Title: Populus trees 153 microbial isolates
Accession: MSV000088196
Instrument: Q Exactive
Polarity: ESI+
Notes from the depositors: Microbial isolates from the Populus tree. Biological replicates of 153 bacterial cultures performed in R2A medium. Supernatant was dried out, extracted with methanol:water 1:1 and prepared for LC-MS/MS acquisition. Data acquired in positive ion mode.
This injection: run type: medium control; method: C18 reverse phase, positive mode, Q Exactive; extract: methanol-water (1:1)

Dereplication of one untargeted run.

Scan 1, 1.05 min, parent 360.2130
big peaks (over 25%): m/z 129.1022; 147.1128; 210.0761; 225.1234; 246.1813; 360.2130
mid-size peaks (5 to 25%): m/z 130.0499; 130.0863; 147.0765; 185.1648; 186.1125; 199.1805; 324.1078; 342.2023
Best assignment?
Likely formula C16H29N3O6 ([M+H]+, ion C16H30N3O6+).
Peak assignments: m/z 360.2130 C16H30N3O6+ (precursor); m/z 342.2023 C16H28N3O5+ (loss of H2O); m/z 246.1813 C11H24N3O3+ (loss of C5H6O3); m/z 225.1234 C11H17N2O3+ (loss of C5H13NO3); m/z 199.1805 C11H23N2O+ (loss of C5H7NO5); m/z 186.1125 C9H16NO3+ (loss of C7H14N2O3); m/z 185.1648 C10H21N2O+ (loss of C6H9NO5); m/z 147.1128 C6H15N2O2+; m/z 147.0765 C5H11N2O3+; m/z 130.0863 C6H12NO2+; m/z 130.0499 C5H8NO3+

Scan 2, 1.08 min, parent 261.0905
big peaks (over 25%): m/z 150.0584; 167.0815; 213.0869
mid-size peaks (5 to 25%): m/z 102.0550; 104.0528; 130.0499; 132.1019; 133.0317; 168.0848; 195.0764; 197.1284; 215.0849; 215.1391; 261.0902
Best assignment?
Likely formula C10H16N2O4S ([M+H]+, ion C10H17N2O4S+). Likely class: Carboxylic acids and derivatives.
Peak assignments: m/z 261.0902 C10H17N2O4S+ (precursor); m/z 215.0849 C9H15N2O2S+ (loss of CH2O2); m/z 213.0869 C9H13N2O4+ (loss of CH4S); m/z 197.1284 C10H17N2O2+ (loss of O2S); m/z 195.0764 C9H11N2O3+ (loss of CH6OS); m/z 167.0815 C8H11N2O2+ (loss of C2H6O2S); m/z 150.0584 C5H12NO2S+ (loss of C5H5NO2); m/z 133.0317 C5H9O2S+ (loss of C5H8N2O2); m/z 132.1019 C6H14NO2+ (loss of C4H3NO2S); m/z 130.0499 C5H8NO3+ (loss of C5H9NOS); m/z 104.0528 C4H10NS+ (loss of C6H7NO4); m/z 102.0550 C4H8NO2+ (loss of C6H9NO2S)

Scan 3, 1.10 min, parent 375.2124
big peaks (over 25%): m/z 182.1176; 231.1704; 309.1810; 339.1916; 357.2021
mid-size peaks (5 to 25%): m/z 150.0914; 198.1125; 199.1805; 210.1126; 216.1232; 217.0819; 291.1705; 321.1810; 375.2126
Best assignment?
Likely formula C17H30N2O7 ([M+H]+, ion C17H31N2O7+).
Peak assignments: m/z 375.2126 C17H31N2O7+ (precursor); m/z 357.2021 C17H29N2O6+ (loss of H2O); m/z 339.1916 C17H27N2O5+ (loss of 2 H2O); m/z 321.1810 C17H25N2O4+ (loss of 3 H2O); m/z 309.1810 C16H25N2O4+ (loss of CH6O3); m/z 291.1705 C16H23N2O3+ (loss of CH8O4); m/z 231.1704 C11H23N2O3+ (loss of C6H8O4); m/z 217.0819 C8H13N2O5+ (loss of C9H18O2); m/z 216.1232 C10H18NO4+ (loss of C7H13NO3); m/z 210.1126 C11H16NO3+ (loss of C6H15NO4); m/z 199.1805 C11H23N2O+ (loss of C6H8O6); m/z 198.1125 C10H16NO3+ (loss of C7H15NO4); m/z 182.1176 C10H16NO2+ (loss of C7H15NO5); m/z 150.0914 C9H12NO+

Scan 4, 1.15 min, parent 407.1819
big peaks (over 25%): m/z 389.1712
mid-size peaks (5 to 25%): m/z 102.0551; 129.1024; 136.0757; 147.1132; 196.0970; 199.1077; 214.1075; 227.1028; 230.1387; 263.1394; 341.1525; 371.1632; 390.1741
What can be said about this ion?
Composition C20H27N2O7+; not identified further. This ion alone may not settle the call.
Peak assignments: m/z 389.1712 C20H25N2O6+ (loss of H2O); m/z 263.1394 C14H19N2O3+ (loss of C6H8O4); m/z 230.1387 C11H20NO4+ (loss of C9H7NO3); m/z 227.1028 C10H15N2O4+ (loss of C10H12O3); m/z 214.1075 C10H16NO4+ (loss of C10H11NO3); m/z 199.1077 C9H15N2O3+; m/z 196.0970 C10H14NO3+; m/z 147.1132 C6H15N2O2+; m/z 136.0757 C8H10NO+; m/z 102.0551 C4H8NO2+

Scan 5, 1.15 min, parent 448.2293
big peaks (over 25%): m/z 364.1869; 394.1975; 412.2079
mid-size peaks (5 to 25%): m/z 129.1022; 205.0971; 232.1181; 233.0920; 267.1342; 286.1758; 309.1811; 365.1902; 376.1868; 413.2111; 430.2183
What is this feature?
Likely formula C19H33N3O9 ([M+H]+, ion C19H34N3O9+). Likely class: Carboxylic acids and derivatives.
Peak assignments: m/z 430.2183 C19H32N3O8+ (loss of H2O); m/z 412.2079 C19H30N3O7+ (loss of 2 H2O); m/z 394.1975 C19H28N3O6+ (loss of 3 H2O); m/z 376.1868 C19H26N3O5+ (loss of H8O4); m/z 364.1869 C18H26N3O5+ (loss of CH8O4); m/z 309.1811 C16H25N2O4+ (loss of C3H9NO5); m/z 286.1758 C13H24N3O4+ (loss of C6H10O5); m/z 267.1342 C13H19N2O4+ (loss of C6H15NO5); m/z 233.0920 C12H13N2O3+; m/z 232.1181 C10H18NO5+; m/z 205.0971 C11H13N2O2+

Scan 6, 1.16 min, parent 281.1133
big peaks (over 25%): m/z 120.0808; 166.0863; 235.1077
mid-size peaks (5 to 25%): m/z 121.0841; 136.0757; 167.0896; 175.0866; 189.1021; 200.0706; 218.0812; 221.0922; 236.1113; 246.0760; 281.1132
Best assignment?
C13H16N2O5, [M+H]+: Asp-Phe or an isomer (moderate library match). NC(CC(=O)O)C(=O)NC(Cc1ccccc1)C(=O)O. Compound class: Organic acids and derivatives / Carboxylic acids and derivatives.
Peak assignments: m/z 281.1132 C13H17N2O5+ (precursor); m/z 246.0760 C13H12NO4+ (loss of H2O + NH3); m/z 235.1077 C12H15N2O3+ (loss of CH2O2); m/z 221.0922 C11H13N2O3+ (loss of C2H4O2); m/z 218.0812 C12H12NO3+ (loss of CH5NO2); m/z 200.0706 C12H10NO2+ (loss of CH7NO3); m/z 189.1021 C11H13N2O+ (loss of C2H4O4); m/z 175.0866 C10H11N2O+ (loss of C3H6O4); m/z 166.0863 C9H12NO2+ (loss of C4H5NO3)

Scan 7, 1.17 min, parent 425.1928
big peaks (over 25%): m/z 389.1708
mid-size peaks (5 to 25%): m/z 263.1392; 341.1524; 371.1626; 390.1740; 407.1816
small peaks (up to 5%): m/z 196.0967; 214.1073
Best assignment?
Likely formula C20H28N2O8 ([M+H]+, ion C20H29N2O8+). Likely class: Carboxylic acids and derivatives.
Possible structures for C20H28N2O8 [M+H]+ (probability): O=C(O)C(Cc1ccccc1)NC(=O)C1CCCN1CC(=O)C(O)C(O)C(O)CO (in silico), p=7%; O=C(O)C(Cc1ccccc1)NC(=O)C1CCCN1CC1(O)OC(CO)C(O)C1O (in silico), p=6%; something else, p=87%
Peak assignments: m/z 407.1816 C20H27N2O7+ (loss of H2O); m/z 389.1708 C20H25N2O6+ (loss of 2 H2O); m/z 263.1392 C14H19N2O3+ (loss of C6H10O5); m/z 214.1073 C10H16NO4+

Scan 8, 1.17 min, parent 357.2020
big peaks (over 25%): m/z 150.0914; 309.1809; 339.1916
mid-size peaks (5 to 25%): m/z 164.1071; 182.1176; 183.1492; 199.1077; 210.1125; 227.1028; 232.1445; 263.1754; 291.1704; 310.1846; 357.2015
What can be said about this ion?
Composition C17H29N2O6+; not identified further. Likely class: Carboxylic acids and derivatives.
Peak assignments: m/z 357.2015 C17H29N2O6+ (precursor); m/z 339.1916 C17H27N2O5+ (loss of H2O); m/z 309.1809 C16H25N2O4+ (loss of CH4O2); m/z 291.1704 C16H23N2O3+ (loss of CH6O3); m/z 263.1754 C15H23N2O2+ (loss of C2H6O4); m/z 227.1028 C10H15N2O4+ (loss of C7H14O2); m/z 210.1125 C11H16NO3+ (loss of C6H13NO3); m/z 199.1077 C9H15N2O3+ (loss of C8H14O3); m/z 183.1492 C10H19N2O+ (loss of C7H10O5); m/z 182.1176 C10H16NO2+ (loss of C7H13NO4); m/z 164.1071 C10H14NO+ (loss of C7H15NO5); m/z 150.0914 C9H12NO+

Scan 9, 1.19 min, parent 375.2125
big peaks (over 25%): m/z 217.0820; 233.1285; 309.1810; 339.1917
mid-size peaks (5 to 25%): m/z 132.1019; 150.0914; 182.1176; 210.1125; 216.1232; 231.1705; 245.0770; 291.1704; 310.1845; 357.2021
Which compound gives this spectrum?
Tentative composition C17H31N2O7+.
Peak assignments: m/z 357.2021 C17H29N2O6+ (loss of H2O); m/z 339.1917 C17H27N2O5+ (loss of 2 H2O); m/z 309.1810 C16H25N2O4+ (loss of CH6O3); m/z 291.1704 C16H23N2O3+ (loss of CH8O4); m/z 245.0770 C9H13N2O6+ (loss of C8H18O); m/z 231.1705 C11H23N2O3+ (loss of C6H8O4); m/z 217.0820 C8H13N2O5+ (loss of C9H18O2); m/z 216.1232 C10H18NO4+ (loss of C7H13NO3); m/z 210.1125 C11H16NO3+ (loss of C6H15NO4); m/z 182.1176 C10H16NO2+ (loss of C7H15NO5); m/z 150.0914 C9H12NO+; m/z 132.1019 C6H14NO2+

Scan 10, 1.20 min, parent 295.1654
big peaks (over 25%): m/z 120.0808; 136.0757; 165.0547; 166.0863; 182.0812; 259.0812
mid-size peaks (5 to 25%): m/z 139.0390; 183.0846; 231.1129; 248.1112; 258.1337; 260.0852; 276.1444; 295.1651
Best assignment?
Likely formula C15H22N2O4 ([M+H]+, ion C15H23N2O4+). Likely class: Carboxylic acids and derivatives.
Possible structures for C15H22N2O4 [M+H]+ (probability): H-Leu-Tyr-OH, CC(C)CC(N)C(=O)NC(Cc1ccc(O)cc1)C(=O)O, p=8%; Ile-Tyr, CCC(C)C(N)C(=O)NC(Cc1ccc(O)cc1)C(=O)O, p=7%; 2-(6-aminohexanoylamino)-3-(4-hydroxyphenyl)propanoic acid, NCCCCCC(=O)NC(Cc1ccc(O)cc1)C(=O)O, p=5%; something else, p=80%
Peak assignments: m/z 295.1651 C15H23N2O4+ (precursor); m/z 231.1129 C13H15N2O2+ (loss of C2H8O2); m/z 182.0812 C9H12NO3+ (loss of C6H11NO); m/z 166.0863 C9H12NO2+ (loss of C6H11NO2); m/z 165.0547 C9H9O3+ (loss of C6H14N2O); m/z 139.0390 C7H7O3+ (loss of C8H16N2O); m/z 136.0757 C8H10NO+ (loss of C7H13NO3)

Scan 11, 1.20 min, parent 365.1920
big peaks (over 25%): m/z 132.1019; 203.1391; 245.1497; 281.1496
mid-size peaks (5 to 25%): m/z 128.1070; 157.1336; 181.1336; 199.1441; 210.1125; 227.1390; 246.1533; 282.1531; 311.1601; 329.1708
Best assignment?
Likely formula C15H28N2O8 ([M+H]+, ion C15H29N2O8+).
Peak assignments: m/z 329.1708 C15H25N2O6+ (loss of 2 H2O); m/z 311.1601 C15H23N2O5+ (loss of 3 H2O); m/z 281.1496 C14H21N2O4+ (loss of CH8O4); m/z 245.1497 C11H21N2O4+ (loss of C4H8O4); m/z 227.1390 C11H19N2O3+ (loss of C4H10O5); m/z 203.1391 C9H19N2O3+ (loss of C6H10O5); m/z 199.1441 C10H19N2O2+ (loss of C5H10O6); m/z 181.1336 C10H17N2O+ (loss of C5H12O7); m/z 157.1336 C8H17N2O+; m/z 132.1019 C6H14NO2+; m/z 128.1070 C7H14NO+

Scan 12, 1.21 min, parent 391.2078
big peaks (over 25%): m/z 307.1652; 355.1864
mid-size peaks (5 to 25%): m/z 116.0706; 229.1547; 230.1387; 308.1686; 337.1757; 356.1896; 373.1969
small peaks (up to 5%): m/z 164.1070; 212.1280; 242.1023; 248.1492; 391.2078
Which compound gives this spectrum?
Tentative composition C17H31N2O8+.
Peak assignments: m/z 391.2078 C17H31N2O8+ (precursor); m/z 373.1969 C17H29N2O7+ (loss of H2O); m/z 355.1864 C17H27N2O6+ (loss of 2 H2O); m/z 337.1757 C17H25N2O5+ (loss of 3 H2O); m/z 307.1652 C16H23N2O4+ (loss of CH8O4); m/z 230.1387 C11H20NO4+ (loss of C6H11NO4); m/z 229.1547 C11H21N2O3+ (loss of C6H10O5); m/z 116.0706 C5H10NO2+

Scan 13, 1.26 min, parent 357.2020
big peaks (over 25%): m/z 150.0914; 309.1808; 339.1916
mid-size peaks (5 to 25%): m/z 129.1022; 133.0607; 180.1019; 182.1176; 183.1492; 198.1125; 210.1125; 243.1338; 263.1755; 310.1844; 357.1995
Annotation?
Composition C17H29N2O6+; not identified further. Likely class: Carboxylic acids and derivatives.
Peak assignments: m/z 357.1995 C17H29N2O6+ (precursor); m/z 339.1916 C17H27N2O5+ (loss of H2O); m/z 309.1808 C16H25N2O4+ (loss of CH4O2); m/z 263.1755 C15H23N2O2+ (loss of C2H6O4); m/z 243.1338 C11H19N2O4+ (loss of C6H10O2); m/z 210.1125 C11H16NO3+ (loss of C6H13NO3); m/z 198.1125 C10H16NO3+ (loss of C7H13NO3); m/z 183.1492 C10H19N2O+ (loss of C7H10O5); m/z 182.1176 C10H16NO2+ (loss of C7H13NO4); m/z 180.1019 C10H14NO2+ (loss of C7H15NO4); m/z 150.0914 C9H12NO+; m/z 133.0607 C4H9N2O3+

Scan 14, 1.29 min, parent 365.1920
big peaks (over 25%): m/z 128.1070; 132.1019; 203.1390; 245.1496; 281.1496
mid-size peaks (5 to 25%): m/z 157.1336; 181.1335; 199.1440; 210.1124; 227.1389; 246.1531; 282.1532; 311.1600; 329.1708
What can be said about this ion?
Likely formula C15H28N2O8 ([M+H]+, ion C15H29N2O8+).
Peak assignments: m/z 329.1708 C15H25N2O6+ (loss of 2 H2O); m/z 311.1600 C15H23N2O5+ (loss of 3 H2O); m/z 281.1496 C14H21N2O4+ (loss of CH8O4); m/z 245.1496 C11H21N2O4+ (loss of C4H8O4); m/z 227.1389 C11H19N2O3+ (loss of C4H10O5); m/z 203.1390 C9H19N2O3+ (loss of C6H10O5); m/z 199.1440 C10H19N2O2+ (loss of C5H10O6); m/z 181.1335 C10H17N2O+ (loss of C5H12O7); m/z 157.1336 C8H17N2O+; m/z 132.1019 C6H14NO2+; m/z 128.1070 C7H14NO+

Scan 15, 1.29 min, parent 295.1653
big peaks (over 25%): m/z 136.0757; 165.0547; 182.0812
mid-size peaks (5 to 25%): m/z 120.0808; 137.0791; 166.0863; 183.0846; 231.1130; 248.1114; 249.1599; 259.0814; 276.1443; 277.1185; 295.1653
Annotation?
Likely formula C15H22N2O4 ([M+H]+, ion C15H23N2O4+). Likely class: Carboxylic acids and derivatives.
Possible structures for C15H22N2O4 [M+H]+ (probability): H-Leu-Tyr-OH, CC(C)CC(N)C(=O)NC(Cc1ccc(O)cc1)C(=O)O, p=8%; Ile-Tyr, CCC(C)C(N)C(=O)NC(Cc1ccc(O)cc1)C(=O)O, p=7%; 2-(6-aminohexanoylamino)-3-(4-hydroxyphenyl)propanoic acid, NCCCCCC(=O)NC(Cc1ccc(O)cc1)C(=O)O, p=5%; something else, p=80%
Peak assignments: m/z 295.1653 C15H23N2O4+ (precursor); m/z 249.1599 C14H21N2O2+ (loss of CH2O2); m/z 231.1130 C13H15N2O2+ (loss of C2H8O2); m/z 182.0812 C9H12NO3+ (loss of C6H11NO); m/z 166.0863 C9H12NO2+ (loss of C6H11NO2); m/z 165.0547 C9H9O3+ (loss of C6H14N2O); m/z 136.0757 C8H10NO+ (loss of C7H13NO3)

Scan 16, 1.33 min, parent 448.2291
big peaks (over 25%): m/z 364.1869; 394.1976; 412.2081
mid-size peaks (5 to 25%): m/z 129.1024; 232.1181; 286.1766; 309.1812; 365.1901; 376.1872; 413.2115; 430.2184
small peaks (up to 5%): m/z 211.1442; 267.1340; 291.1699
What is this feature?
Likely formula C19H33N3O9 ([M+H]+, ion C19H34N3O9+). Likely class: Carboxylic acids and derivatives.
Peak assignments: m/z 430.2184 C19H32N3O8+ (loss of H2O); m/z 412.2081 C19H30N3O7+ (loss of 2 H2O); m/z 394.1976 C19H28N3O6+ (loss of 3 H2O); m/z 376.1872 C19H26N3O5+ (loss of H8O4); m/z 364.1869 C18H26N3O5+ (loss of CH8O4); m/z 309.1812 C16H25N2O4+ (loss of C3H9NO5); m/z 286.1766 C13H24N3O4+ (loss of C6H10O5); m/z 267.1340 C13H19N2O4+ (loss of C6H15NO5); m/z 232.1181 C10H18NO5+; m/z 211.1442 C11H19N2O2+

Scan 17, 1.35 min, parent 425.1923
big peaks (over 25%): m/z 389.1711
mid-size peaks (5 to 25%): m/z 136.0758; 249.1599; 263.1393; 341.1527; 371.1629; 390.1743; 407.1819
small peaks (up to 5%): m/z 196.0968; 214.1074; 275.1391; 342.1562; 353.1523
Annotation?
Likely formula C20H28N2O8 ([M+H]+, ion C20H29N2O8+). Likely class: Carboxylic acids and derivatives.
Possible structures for C20H28N2O8 [M+H]+ (probability): O=C(O)C(Cc1ccccc1)NC(=O)C1CCCN1CC(=O)C(O)C(O)C(O)CO (in silico), p=7%; O=C(O)C(Cc1ccccc1)NC(=O)C1CCCN1CC1(O)OC(CO)C(O)C1O (in silico), p=6%; something else, p=87%
Peak assignments: m/z 407.1819 C20H27N2O7+ (loss of H2O); m/z 389.1711 C20H25N2O6+ (loss of 2 H2O); m/z 263.1393 C14H19N2O3+ (loss of C6H10O5); m/z 249.1599 C14H21N2O2+ (loss of C6H8O6); m/z 214.1074 C10H16NO4+; m/z 136.0758 C8H10NO+

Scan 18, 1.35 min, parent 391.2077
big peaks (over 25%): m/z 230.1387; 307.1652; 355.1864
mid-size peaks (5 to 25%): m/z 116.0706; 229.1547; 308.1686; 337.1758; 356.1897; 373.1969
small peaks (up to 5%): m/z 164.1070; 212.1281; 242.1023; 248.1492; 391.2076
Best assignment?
Likely formula C17H30N2O8 ([M+H]+, ion C17H31N2O8+). Likely class: Carboxylic acids and derivatives.
Possible structures for C17H30N2O8 [M+H]+ (probability): CC(C)CC(NCC(=O)C(O)C(O)C(O)CO)C(=O)N1CCCC1C(=O)O (in silico), p=15%; something else, p=85%
Peak assignments: m/z 391.2076 C17H31N2O8+ (precursor); m/z 373.1969 C17H29N2O7+ (loss of H2O); m/z 355.1864 C17H27N2O6+ (loss of 2 H2O); m/z 337.1758 C17H25N2O5+ (loss of 3 H2O); m/z 307.1652 C16H23N2O4+ (loss of CH8O4); m/z 230.1387 C11H20NO4+ (loss of C6H11NO4); m/z 229.1547 C11H21N2O3+ (loss of C6H10O5); m/z 116.0706 C5H10NO2+

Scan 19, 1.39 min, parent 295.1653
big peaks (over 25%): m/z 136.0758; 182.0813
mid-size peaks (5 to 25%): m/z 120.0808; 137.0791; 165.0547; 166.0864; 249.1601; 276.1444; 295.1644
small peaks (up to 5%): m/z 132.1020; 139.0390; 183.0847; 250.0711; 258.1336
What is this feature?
Likely formula C15H22N2O4 ([M+H]+, ion C15H23N2O4+). Likely class: Carboxylic acids and derivatives.
Possible structures for C15H22N2O4 [M+H]+ (probability): H-Leu-Tyr-OH, CC(C)CC(N)C(=O)NC(Cc1ccc(O)cc1)C(=O)O, p=8%; Ile-Tyr, CCC(C)C(N)C(=O)NC(Cc1ccc(O)cc1)C(=O)O, p=7%; 2-(6-aminohexanoylamino)-3-(4-hydroxyphenyl)propanoic acid, NCCCCCC(=O)NC(Cc1ccc(O)cc1)C(=O)O, p=5%; something else, p=80%
Peak assignments: m/z 295.1644 C15H23N2O4+ (precursor); m/z 249.1601 C14H21N2O2+ (loss of CH2O2); m/z 182.0813 C9H12NO3+ (loss of C6H11NO); m/z 166.0864 C9H12NO2+ (loss of C6H11NO2); m/z 165.0547 C9H9O3+ (loss of C6H14N2O); m/z 139.0390 C7H7O3+ (loss of C8H16N2O); m/z 136.0758 C8H10NO+ (loss of C7H13NO3); m/z 132.1020 C6H14NO2+ (loss of C9H9NO2)

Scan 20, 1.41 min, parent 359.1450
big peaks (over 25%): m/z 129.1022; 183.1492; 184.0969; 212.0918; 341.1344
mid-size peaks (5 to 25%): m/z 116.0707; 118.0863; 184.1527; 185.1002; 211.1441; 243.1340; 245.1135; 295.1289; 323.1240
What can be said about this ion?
Likely formula C15H22N2O8 ([M+H]+, ion C15H23N2O8+). Likely class: Carboxylic acids and derivatives.
Peak assignments: m/z 341.1344 C15H21N2O7+ (loss of H2O); m/z 323.1240 C15H19N2O6+ (loss of 2 H2O); m/z 295.1289 C14H19N2O5+ (loss of CH2O2 + H2O); m/z 245.1135 C10H17N2O5+ (loss of C5H6O3); m/z 243.1340 C11H19N2O4+ (loss of C4H4O4); m/z 212.0918 C10H14NO4+ (loss of C5H9NO4); m/z 211.1441 C11H19N2O2+ (loss of C4H4O6); m/z 184.0969 C9H14NO3+ (loss of C6H9NO5); m/z 183.1492 C10H19N2O+ (loss of C5H4O7); m/z 118.0863 C5H12NO2+; m/z 116.0707 C5H10NO2+
